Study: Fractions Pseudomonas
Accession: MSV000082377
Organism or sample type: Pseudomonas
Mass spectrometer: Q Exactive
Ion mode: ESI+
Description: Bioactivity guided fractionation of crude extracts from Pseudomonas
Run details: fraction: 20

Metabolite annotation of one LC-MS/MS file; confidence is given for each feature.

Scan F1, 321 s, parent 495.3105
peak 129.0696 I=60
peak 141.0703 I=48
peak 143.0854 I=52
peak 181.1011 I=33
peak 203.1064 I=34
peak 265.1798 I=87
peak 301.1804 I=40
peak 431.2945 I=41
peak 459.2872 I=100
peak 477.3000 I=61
Best ion formula, uncertain: C31H43O5+. Confidence 0.89.
Annotated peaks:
129.0696 C10H9+
141.0703 C11H9+
143.0854 C11H11+
181.1011 C14H13+
203.1064 C13H15O2+
265.1798 C16H25O3+
301.1804 C19H25O3+
431.2945 C30H39O2+ loss of CH2O2 + H2O
459.2872 C31H39O3+ loss of 2 H2O
477.3000 C31H41O4+ loss of H2O

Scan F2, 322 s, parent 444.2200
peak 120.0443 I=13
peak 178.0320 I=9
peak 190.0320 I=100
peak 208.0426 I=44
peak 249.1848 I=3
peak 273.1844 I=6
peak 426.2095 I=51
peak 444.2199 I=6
C25H34NO4S+; most likely C25H33NO4S as [M+H]+. No structure assigned. Confidence 0.97.
Annotated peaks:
120.0443 C7H6NO+
178.0320 C9H8NOS+
190.0320 C10H8NOS+
208.0426 C10H10NO2S+
273.1844 C18H25O2+
426.2095 C25H32NO3S+ loss of H2O
444.2199 C25H34NO4S+ precursor

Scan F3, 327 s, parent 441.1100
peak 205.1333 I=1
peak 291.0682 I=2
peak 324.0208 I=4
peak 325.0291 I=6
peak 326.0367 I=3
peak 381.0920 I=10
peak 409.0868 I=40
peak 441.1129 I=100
No confident match or formula.

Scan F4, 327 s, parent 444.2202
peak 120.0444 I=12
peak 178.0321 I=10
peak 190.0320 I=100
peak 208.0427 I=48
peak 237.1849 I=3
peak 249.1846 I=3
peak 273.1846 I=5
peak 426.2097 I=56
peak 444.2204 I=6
C25H34NO4S+; most likely C25H33NO4S as [M+H]+. No structure assigned. Confidence 0.97.
Annotated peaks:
120.0444 C7H6NO+
178.0321 C9H8NOS+
190.0320 C10H8NOS+
208.0427 C10H10NO2S+
273.1846 C18H25O2+
426.2097 C25H32NO3S+ loss of H2O
444.2204 C25H34NO4S+ precursor

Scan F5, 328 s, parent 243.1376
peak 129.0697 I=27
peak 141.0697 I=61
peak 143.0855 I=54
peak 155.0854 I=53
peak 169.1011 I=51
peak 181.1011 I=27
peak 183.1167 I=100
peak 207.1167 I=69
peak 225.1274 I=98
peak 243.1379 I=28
The ion is C16H19O2+. Confidence 1.00.
Chance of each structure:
6-[2-[(E)-3-hydroxybut-1-enyl]phenyl]hex-5-enoic acid, CC(O)C=Cc1ccccc1C=CCCCC(=O)O as [M+H-H2O]+ 38%
O=C1CCC2(O1)C1CCC2Cc2ccccc2C1 as [M+H]+ 4%
O=C(O)CCC1(O)C2CCC1Cc1ccccc1C2 as [M+H-H2O]+ 3%
other 55%
Annotated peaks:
129.0697 C10H9+
141.0697 C11H9+
143.0855 C11H11+
155.0854 C12H11+ loss of C4H8O2
169.1011 C13H13+ loss of C3H6O2
181.1011 C14H13+ loss of C2H6O2
183.1167 C14H15+ loss of C2H4O2
207.1167 C16H15+ loss of 2 H2O
225.1274 C16H17O+ loss of H2O
243.1379 C16H19O2+ precursor

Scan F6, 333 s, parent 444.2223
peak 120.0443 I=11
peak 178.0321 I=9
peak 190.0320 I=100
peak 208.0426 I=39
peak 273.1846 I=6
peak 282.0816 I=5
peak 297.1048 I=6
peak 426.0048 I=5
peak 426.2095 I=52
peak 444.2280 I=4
C25H34NO4S+; most likely C25H33NO4S as [M+H]+. No structure assigned. Confidence 0.97.
Annotated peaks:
120.0443 C7H6NO+
178.0321 C9H8NOS+
190.0320 C10H8NOS+
208.0426 C10H10NO2S+
273.1846 C18H25O2+
426.2095 C25H32NO3S+ loss of H2O

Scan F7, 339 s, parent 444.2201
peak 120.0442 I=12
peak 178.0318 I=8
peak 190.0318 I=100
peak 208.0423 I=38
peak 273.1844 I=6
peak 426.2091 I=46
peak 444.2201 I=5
C25H34NO4S+; most likely C25H33NO4S as [M+H]+. No structure assigned. Confidence 0.97.
Annotated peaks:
120.0442 C7H6NO+
178.0318 C9H8NOS+
190.0318 C10H8NOS+
208.0423 C10H10NO2S+
273.1844 C18H25O2+
426.2091 C25H32NO3S+ loss of H2O
444.2201 C25H34NO4S+ precursor

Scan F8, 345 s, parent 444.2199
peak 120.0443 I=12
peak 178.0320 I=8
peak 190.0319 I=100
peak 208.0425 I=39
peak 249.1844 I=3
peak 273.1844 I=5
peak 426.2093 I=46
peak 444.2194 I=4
C25H34NO4S+; most likely C25H33NO4S as [M+H]+. No structure assigned. Confidence 0.97.
Annotated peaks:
120.0443 C7H6NO+
178.0320 C9H8NOS+
190.0319 C10H8NOS+
208.0425 C10H10NO2S+
273.1844 C18H25O2+
426.2093 C25H32NO3S+ loss of H2O
444.2194 C25H34NO4S+ precursor

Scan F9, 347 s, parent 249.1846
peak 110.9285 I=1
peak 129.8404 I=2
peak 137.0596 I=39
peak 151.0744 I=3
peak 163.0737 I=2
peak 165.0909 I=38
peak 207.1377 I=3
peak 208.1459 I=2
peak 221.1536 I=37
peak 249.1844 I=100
The ion is C16H25O2+. Confidence 1.00.
Annotated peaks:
137.0596 C8H9O2+
151.0744 C9H11O2+ loss of C7H14
165.0909 C10H13O2+ loss of C6H12
207.1377 C13H19O2+ loss of C3H6
221.1536 C14H21O2+ loss of C2H4
249.1844 C16H25O2+ precursor

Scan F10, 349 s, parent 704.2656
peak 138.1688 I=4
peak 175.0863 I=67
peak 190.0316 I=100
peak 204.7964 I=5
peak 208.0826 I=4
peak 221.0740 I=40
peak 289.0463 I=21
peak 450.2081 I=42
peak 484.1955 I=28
Not annotated.

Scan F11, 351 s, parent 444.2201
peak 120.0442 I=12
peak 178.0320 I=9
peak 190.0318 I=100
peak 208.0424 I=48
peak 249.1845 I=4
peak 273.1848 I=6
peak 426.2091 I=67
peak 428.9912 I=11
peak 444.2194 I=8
C25H34NO4S+; most likely C25H33NO4S as [M+H]+. No structure assigned. Confidence 0.97.
Annotated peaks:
120.0442 C7H6NO+
178.0320 C9H8NOS+
190.0318 C10H8NOS+
208.0424 C10H10NO2S+
273.1848 C18H25O2+
426.2091 C25H32NO3S+ loss of H2O
444.2194 C25H34NO4S+ precursor

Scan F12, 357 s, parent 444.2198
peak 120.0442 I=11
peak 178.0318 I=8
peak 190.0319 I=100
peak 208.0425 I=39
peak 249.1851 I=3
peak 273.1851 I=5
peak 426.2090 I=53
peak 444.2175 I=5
C25H34NO4S+; most likely C25H33NO4S as [M+H]+. No structure assigned. Confidence 0.97.
Annotated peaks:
120.0442 C7H6NO+
178.0318 C9H8NOS+
190.0319 C10H8NOS+
208.0425 C10H10NO2S+
273.1851 C18H25O2+
426.2090 C25H32NO3S+ loss of H2O
444.2175 C25H34NO4S+ precursor

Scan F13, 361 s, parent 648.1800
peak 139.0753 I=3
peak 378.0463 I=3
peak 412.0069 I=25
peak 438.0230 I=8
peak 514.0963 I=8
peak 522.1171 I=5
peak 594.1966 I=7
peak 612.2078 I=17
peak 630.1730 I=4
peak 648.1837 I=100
Level 4: C29H33ClF3NO10 | [M+H]+.
Annotated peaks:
139.0753 C8H11O2+
378.0463 C16H12NO10+
412.0069 C16H11ClNO10+
438.0230 C18H13ClNO10+
514.0963 C22H19F3NO10+
522.1171 C24H25ClNO10+
594.1966 C29H31F3NO9+ loss of H3ClO
612.2078 C29H33F3NO10+ loss of HCl
630.1730 C29H32ClF3NO9+ loss of H2O
648.1837 C29H34ClF3NO10+ precursor

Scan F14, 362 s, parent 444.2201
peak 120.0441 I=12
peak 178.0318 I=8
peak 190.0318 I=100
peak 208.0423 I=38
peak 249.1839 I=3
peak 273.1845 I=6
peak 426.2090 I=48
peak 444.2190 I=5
C25H34NO4S+; most likely C25H33NO4S as [M+H]+. No structure assigned. Confidence 0.97.
Annotated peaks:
120.0441 C7H6NO+
178.0318 C9H8NOS+
190.0318 C10H8NOS+
208.0423 C10H10NO2S+
273.1845 C18H25O2+
426.2090 C25H32NO3S+ loss of H2O
444.2190 C25H34NO4S+ precursor

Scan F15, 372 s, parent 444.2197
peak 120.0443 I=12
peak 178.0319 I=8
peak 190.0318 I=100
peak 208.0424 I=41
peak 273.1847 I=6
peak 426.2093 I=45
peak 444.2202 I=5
C25H34NO4S+; most likely C25H33NO4S as [M+H]+. No structure assigned. Confidence 0.97.
Annotated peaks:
120.0443 C7H6NO+
178.0319 C9H8NOS+
190.0318 C10H8NOS+
208.0424 C10H10NO2S+
273.1847 C18H25O2+
426.2093 C25H32NO3S+ loss of H2O
444.2202 C25H34NO4S+ precursor

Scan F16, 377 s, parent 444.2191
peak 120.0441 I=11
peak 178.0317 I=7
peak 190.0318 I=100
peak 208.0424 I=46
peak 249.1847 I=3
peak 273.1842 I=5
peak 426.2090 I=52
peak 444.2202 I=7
C25H34NO4S+; most likely C25H33NO4S as [M+H]+. No structure assigned. Confidence 0.97.
Annotated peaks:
120.0441 C7H6NO+
178.0317 C9H8NOS+
190.0318 C10H8NOS+
208.0424 C10H10NO2S+
273.1842 C18H25O2+
426.2090 C25H32NO3S+ loss of H2O
444.2202 C25H34NO4S+ precursor

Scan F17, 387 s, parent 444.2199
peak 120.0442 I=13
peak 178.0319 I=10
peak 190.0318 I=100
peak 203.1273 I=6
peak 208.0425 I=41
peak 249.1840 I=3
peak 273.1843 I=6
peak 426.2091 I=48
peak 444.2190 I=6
C25H34NO4S+; most likely C25H33NO4S as [M+H]+. No structure assigned. Confidence 0.97.
Annotated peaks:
120.0442 C7H6NO+
178.0319 C9H8NOS+
190.0318 C10H8NOS+
203.1273 C10H19O4+
208.0425 C10H10NO2S+
273.1843 C18H25O2+
426.2091 C25H32NO3S+ loss of H2O
444.2190 C25H34NO4S+ precursor

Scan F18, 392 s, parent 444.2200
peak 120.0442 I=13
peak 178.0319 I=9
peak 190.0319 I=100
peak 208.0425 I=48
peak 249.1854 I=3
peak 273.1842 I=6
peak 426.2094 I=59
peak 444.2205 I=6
C25H34NO4S+; most likely C25H33NO4S as [M+H]+. No structure assigned. Confidence 0.97.
Annotated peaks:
120.0442 C7H6NO+
178.0319 C9H8NOS+
190.0319 C10H8NOS+
208.0425 C10H10NO2S+
273.1842 C18H25O2+
426.2094 C25H32NO3S+ loss of H2O
444.2205 C25H34NO4S+ precursor

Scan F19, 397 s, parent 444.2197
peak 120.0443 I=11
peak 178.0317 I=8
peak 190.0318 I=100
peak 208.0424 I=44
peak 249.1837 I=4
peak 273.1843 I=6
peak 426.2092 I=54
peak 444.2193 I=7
C25H34NO4S+; most likely C25H33NO4S as [M+H]+. No structure assigned. Confidence 0.97.
Annotated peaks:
120.0443 C7H6NO+
178.0317 C9H8NOS+
190.0318 C10H8NOS+
208.0424 C10H10NO2S+
273.1843 C18H25O2+
426.2092 C25H32NO3S+ loss of H2O
444.2193 C25H34NO4S+ precursor

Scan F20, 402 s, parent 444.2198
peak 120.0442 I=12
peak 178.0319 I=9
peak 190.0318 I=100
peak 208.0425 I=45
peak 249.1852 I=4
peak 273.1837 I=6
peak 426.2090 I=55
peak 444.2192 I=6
C25H34NO4S+; most likely C25H33NO4S as [M+H]+. No structure assigned. Confidence 0.97.
Annotated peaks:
120.0442 C7H6NO+
178.0319 C9H8NOS+
190.0318 C10H8NOS+
208.0425 C10H10NO2S+
273.1837 C18H25O2+
426.2090 C25H32NO3S+ loss of H2O
444.2192 C25H34NO4S+ precursor

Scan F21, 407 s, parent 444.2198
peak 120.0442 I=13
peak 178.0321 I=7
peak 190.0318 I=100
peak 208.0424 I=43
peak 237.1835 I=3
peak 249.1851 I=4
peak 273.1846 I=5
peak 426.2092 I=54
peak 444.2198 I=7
C25H34NO4S+; most likely C25H33NO4S as [M+H]+. No structure assigned. Confidence 0.97.
Annotated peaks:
120.0442 C7H6NO+
178.0321 C9H8NOS+
190.0318 C10H8NOS+
208.0424 C10H10NO2S+
273.1846 C18H25O2+
426.2092 C25H32NO3S+ loss of H2O
444.2198 C25H34NO4S+ precursor

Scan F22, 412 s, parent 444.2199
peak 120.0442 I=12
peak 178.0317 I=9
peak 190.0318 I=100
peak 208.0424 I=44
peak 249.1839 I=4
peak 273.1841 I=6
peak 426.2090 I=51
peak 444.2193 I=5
C25H34NO4S+; most likely C25H33NO4S as [M+H]+. No structure assigned. Confidence 0.97.
Annotated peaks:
120.0442 C7H6NO+
178.0317 C9H8NOS+
190.0318 C10H8NOS+
208.0424 C10H10NO2S+
249.1839 C16H25O2+
273.1841 C18H25O2+
426.2090 C25H32NO3S+ loss of H2O
444.2193 C25H34NO4S+ precursor

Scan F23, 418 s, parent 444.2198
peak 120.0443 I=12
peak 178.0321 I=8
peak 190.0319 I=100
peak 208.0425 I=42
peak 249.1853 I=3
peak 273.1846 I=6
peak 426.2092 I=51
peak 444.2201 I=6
C25H34NO4S+; most likely C25H33NO4S as [M+H]+. No structure assigned. Confidence 0.97.
Annotated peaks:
120.0443 C7H6NO+
178.0321 C9H8NOS+
190.0319 C10H8NOS+
208.0425 C10H10NO2S+
273.1846 C18H25O2+
426.2092 C25H32NO3S+ loss of H2O
444.2201 C25H34NO4S+ precursor

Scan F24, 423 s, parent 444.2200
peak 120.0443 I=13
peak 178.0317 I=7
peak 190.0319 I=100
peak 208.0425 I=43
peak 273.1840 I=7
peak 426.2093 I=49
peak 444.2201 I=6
C25H34NO4S+; most likely C25H33NO4S as [M+H]+. No structure assigned. Confidence 0.97.
Annotated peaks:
120.0443 C7H6NO+
178.0317 C9H8NOS+
190.0319 C10H8NOS+
208.0425 C10H10NO2S+
273.1840 C18H25O2+
426.2093 C25H32NO3S+ loss of H2O
444.2201 C25H34NO4S+ precursor

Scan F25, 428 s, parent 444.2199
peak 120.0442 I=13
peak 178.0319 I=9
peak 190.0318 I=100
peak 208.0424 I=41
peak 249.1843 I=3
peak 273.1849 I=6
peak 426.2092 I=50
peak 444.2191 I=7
C25H34NO4S+; most likely C25H33NO4S as [M+H]+. No structure assigned. Confidence 0.97.
Annotated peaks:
120.0442 C7H6NO+
178.0319 C9H8NOS+
190.0318 C10H8NOS+
208.0424 C10H10NO2S+
273.1849 C18H25O2+
426.2092 C25H32NO3S+ loss of H2O
444.2191 C25H34NO4S+ precursor

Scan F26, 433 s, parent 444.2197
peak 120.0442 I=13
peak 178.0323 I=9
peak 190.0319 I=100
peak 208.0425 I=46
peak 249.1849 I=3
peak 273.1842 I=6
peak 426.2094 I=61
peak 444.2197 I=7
C25H34NO4S+; most likely C25H33NO4S as [M+H]+. No structure assigned. Confidence 0.97.
Annotated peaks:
120.0442 C7H6NO+
178.0323 C9H8NOS+
190.0319 C10H8NOS+
208.0425 C10H10NO2S+
273.1842 C18H25O2+
426.2094 C25H32NO3S+ loss of H2O
444.2197 C25H34NO4S+ precursor

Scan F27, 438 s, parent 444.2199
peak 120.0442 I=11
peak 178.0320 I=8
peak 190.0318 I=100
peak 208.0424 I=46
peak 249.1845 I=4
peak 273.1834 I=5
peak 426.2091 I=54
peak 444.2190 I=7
C25H34NO4S+; most likely C25H33NO4S as [M+H]+. No structure assigned. Confidence 0.97.
Annotated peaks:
120.0442 C7H6NO+
178.0320 C9H8NOS+
190.0318 C10H8NOS+
208.0424 C10H10NO2S+
249.1845 C16H25O2+
273.1834 C18H25O2+
426.2091 C25H32NO3S+ loss of H2O
444.2190 C25H34NO4S+ precursor

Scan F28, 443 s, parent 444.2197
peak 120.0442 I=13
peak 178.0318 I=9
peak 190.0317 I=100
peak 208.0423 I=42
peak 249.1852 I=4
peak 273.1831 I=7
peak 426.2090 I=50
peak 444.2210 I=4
C25H34NO4S+; most likely C25H33NO4S as [M+H]+. No structure assigned. Confidence 0.97.
Annotated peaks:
120.0442 C7H6NO+
178.0318 C9H8NOS+
190.0317 C10H8NOS+
208.0423 C10H10NO2S+
426.2090 C25H32NO3S+ loss of H2O
444.2210 C25H34NO4S+ precursor

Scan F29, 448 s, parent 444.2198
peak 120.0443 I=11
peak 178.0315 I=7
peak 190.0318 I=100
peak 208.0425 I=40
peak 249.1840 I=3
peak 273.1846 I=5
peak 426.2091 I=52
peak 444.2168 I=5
C25H34NO4S+; most likely C25H33NO4S as [M+H]+. No structure assigned. Confidence 0.97.
Annotated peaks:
120.0443 C7H6NO+
178.0315 C9H8NOS+
190.0318 C10H8NOS+
208.0425 C10H10NO2S+
273.1846 C18H25O2+
426.2091 C25H32NO3S+ loss of H2O
444.2168 C25H34NO4S+ precursor

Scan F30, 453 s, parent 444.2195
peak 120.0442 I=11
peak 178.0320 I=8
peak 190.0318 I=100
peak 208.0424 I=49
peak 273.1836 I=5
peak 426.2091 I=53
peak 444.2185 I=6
C25H34NO4S+; most likely C25H33NO4S as [M+H]+. No structure assigned. Confidence 0.97.
Annotated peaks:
120.0442 C7H6NO+
178.0320 C9H8NOS+
190.0318 C10H8NOS+
208.0424 C10H10NO2S+
273.1836 C18H25O2+
426.2091 C25H32NO3S+ loss of H2O
444.2185 C25H34NO4S+ precursor

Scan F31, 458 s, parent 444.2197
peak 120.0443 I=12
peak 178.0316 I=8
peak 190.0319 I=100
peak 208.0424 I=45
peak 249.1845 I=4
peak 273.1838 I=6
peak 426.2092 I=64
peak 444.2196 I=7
C25H34NO4S+; most likely C25H33NO4S as [M+H]+. No structure assigned. Confidence 0.97.
Annotated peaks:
120.0443 C7H6NO+
178.0316 C9H8NOS+
190.0319 C10H8NOS+
208.0424 C10H10NO2S+
273.1838 C18H25O2+
426.2092 C25H32NO3S+ loss of H2O
444.2196 C25H34NO4S+ precursor

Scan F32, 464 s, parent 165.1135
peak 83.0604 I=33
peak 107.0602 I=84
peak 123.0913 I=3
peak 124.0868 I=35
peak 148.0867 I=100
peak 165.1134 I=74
The ion is C8H13N4+. Confidence 1.00.
Annotated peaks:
83.0604 C4H7N2+ loss of C4H6N2
107.0602 C6H7N2+ loss of C2H6N2
124.0868 C6H10N3+ loss of C2H3N
148.0867 C8H10N3+ loss of NH3
165.1134 C8H13N4+ precursor
